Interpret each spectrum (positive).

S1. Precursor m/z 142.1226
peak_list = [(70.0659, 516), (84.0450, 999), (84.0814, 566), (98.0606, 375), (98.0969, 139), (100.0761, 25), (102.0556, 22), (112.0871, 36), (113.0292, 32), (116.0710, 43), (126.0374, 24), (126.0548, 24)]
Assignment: Ion formula C8H16NO+; adduct and structure open. May be an in-source fragment. Elutes at 108 s.
Fragment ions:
- 98.0969 C6H12N+ (loss of C2H4O)
- 98.0606 C5H8NO+ (loss of C3H8)
- 84.0814 C5H10N+ (loss of C3H6O)
- 84.0450 C4H6NO+ (loss of C4H10)
- 70.0659 C4H8N+ (loss of C4H8O)

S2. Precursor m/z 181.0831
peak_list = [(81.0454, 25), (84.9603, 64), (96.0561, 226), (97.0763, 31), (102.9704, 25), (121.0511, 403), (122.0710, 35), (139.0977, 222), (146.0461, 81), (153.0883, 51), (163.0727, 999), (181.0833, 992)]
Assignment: Tentative composition C6H9N6O+. Elutes at 91 s.
Chance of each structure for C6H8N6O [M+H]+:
- (2,6-diamino-7H-purin-8-yl)methanol, Nc1nc(N)c2[nH]c(CO)nc2n1 (0.34)
- other (0.66)
Fragment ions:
- 181.0833 precursor
- 163.0727 C6H7N6+ (loss of H2O)
- 146.0461 C6H4N5+ (loss of H2O + NH3)
- 121.0511 C5H5N4+ (loss of CH4N2O)
- 96.0561 C4H6N3+ (loss of C2H3N3O)

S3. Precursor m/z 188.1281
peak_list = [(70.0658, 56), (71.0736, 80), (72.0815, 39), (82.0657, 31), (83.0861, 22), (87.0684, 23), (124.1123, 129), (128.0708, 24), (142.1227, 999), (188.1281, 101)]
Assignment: C9H18NO3+; most likely C9H17NO3 as [M+H]+. No structure assigned. Class: Carboxylic acids and derivatives. Elutes at 111 s.
Chance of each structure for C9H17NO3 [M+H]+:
- CC(=O)C(C)NC(C(=O)O)C(C)C (in silico) (0.15)
- CCC(=O)CNC(C(=O)O)C(C)C (in silico) (0.05)
- other (0.80)
Fragment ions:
- 188.1281 precursor
- 142.1227 C8H16NO+ (loss of CH2O2)
- 124.1123 C8H14N+ (loss of CH2O2 + H2O)
- 70.0658 C4H8N+

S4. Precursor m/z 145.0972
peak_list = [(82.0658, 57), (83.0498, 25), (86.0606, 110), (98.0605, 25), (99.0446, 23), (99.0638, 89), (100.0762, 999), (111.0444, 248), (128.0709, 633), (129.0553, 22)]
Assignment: Ion formula C6H13N2O2+; adduct and structure open. Class: Fatty Acyls. Elutes at 113 s.
Fragment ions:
- 128.0709 C6H10NO2+ (loss of NH3)
- 100.0762 C5H10NO+ (loss of CH3NO)
- 86.0606 C4H8NO+ (loss of C2H5NO)
- 82.0658 C5H8N+ (loss of CH5NO2)

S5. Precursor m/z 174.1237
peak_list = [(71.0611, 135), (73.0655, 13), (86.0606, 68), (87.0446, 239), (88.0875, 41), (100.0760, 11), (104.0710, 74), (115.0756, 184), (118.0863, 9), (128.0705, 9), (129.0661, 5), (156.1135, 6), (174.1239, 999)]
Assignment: C7H16N3O2+; most likely C7H15N3O2 as [M+H]+. No structure assigned. Class: Carboxylic acids and derivatives. Elutes at 108 s.
Chance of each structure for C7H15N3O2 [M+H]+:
- CN=C(NC)NCCCC(=O)O (in silico) (0.16)
- other (0.84)
Fragment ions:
- 174.1239 precursor
- 115.0756 C6H11O2+ (loss of CH5N3)
- 104.0710 C4H10NO2+ (loss of C3H6N2)
- 100.0760 C5H10NO+ (loss of C2H6N2O)
- 88.0875 C3H10N3+ (loss of C4H6O2)
- 87.0446 C4H7O2+ (loss of C3H9N3)
- 86.0606 C4H8NO+ (loss of C3H8N2O)
- 71.0611 C3H7N2+

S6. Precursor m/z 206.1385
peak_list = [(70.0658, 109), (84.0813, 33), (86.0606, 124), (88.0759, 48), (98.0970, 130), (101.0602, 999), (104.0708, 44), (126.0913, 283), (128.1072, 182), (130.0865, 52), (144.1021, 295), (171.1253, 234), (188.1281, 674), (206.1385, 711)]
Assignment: C9H20NO4+; most likely C9H19NO4 as [M+H]+. No structure assigned. Elutes at 95 s.
Fragment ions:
- 206.1385 precursor
- 188.1281 C9H18NO3+ (loss of H2O)
- 144.1021 C7H14NO2+ (loss of C2H6O2)
- 130.0865 C6H12NO2+ (loss of C3H8O2)
- 128.1072 C7H14NO+ (loss of C2H6O3)
- 126.0913 C7H12NO+ (loss of C2H8O3)
- 104.0708 C4H10NO2+
- 101.0602 C5H9O2+
- 98.0970 C6H12N+
- 88.0759 C4H10NO+
- 86.0606 C4H8NO+
- 70.0658 C4H8N+

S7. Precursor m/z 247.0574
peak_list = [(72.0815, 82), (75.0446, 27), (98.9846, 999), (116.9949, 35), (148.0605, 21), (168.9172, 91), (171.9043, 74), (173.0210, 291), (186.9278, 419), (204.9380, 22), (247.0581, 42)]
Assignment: Ion formula C11H12NaO5+; adduct and structure open. Another ion of the same compound would help confirm this. Elutes at 95 s.
Fragment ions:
- 247.0581 precursor
- 173.0210 C8H6NaO3+ (loss of C3H6O2)

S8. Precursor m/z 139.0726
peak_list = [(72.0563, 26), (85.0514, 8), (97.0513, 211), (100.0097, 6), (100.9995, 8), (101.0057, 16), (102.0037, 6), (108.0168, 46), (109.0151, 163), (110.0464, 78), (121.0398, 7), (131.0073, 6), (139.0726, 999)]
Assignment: Ion formula C4H7N6+; adduct and structure open. May be an in-source fragment. Elutes at 97 s.

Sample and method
Source given for the study: Streptomyces
Instrument: Q Exactive
Sample: extract: methanol
Dataset: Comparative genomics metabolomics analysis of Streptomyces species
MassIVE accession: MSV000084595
